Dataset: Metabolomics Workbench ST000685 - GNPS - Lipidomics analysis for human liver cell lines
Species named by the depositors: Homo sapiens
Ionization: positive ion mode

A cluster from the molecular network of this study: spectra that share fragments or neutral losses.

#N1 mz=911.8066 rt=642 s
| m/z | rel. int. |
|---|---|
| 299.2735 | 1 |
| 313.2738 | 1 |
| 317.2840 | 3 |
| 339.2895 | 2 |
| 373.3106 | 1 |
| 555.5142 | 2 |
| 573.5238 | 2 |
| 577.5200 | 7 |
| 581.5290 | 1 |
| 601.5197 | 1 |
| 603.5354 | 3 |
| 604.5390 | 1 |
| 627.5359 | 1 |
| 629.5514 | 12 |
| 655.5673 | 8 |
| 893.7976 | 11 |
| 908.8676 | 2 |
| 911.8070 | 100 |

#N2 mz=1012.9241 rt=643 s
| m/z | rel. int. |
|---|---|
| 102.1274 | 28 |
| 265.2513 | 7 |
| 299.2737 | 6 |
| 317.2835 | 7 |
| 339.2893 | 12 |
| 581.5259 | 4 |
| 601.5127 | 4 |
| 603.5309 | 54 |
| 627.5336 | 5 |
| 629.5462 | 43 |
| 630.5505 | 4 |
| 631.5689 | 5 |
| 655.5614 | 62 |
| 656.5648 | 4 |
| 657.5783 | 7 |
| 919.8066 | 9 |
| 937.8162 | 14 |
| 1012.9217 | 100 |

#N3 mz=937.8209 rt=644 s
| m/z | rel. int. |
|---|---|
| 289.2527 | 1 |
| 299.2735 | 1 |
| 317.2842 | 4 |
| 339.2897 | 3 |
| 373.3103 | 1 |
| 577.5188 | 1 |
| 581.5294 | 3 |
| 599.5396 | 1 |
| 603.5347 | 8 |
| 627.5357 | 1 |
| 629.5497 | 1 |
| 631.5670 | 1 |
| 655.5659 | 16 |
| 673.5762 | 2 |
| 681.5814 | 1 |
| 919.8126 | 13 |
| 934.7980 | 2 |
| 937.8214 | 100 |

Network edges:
N1 to N3: +26.0143, +C2H2
N3 to N2: +75.1032, +C4H13N

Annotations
N1: Best ion formula, uncertain: C59H107O6+.
N3: C61H109O6+; most likely C61H108O6 as [M+H]+. No structure assigned. Class: Glycerolipids.
N2: Ion formula C65H122NO6+; adduct and structure open. Class: Glycerolipids.
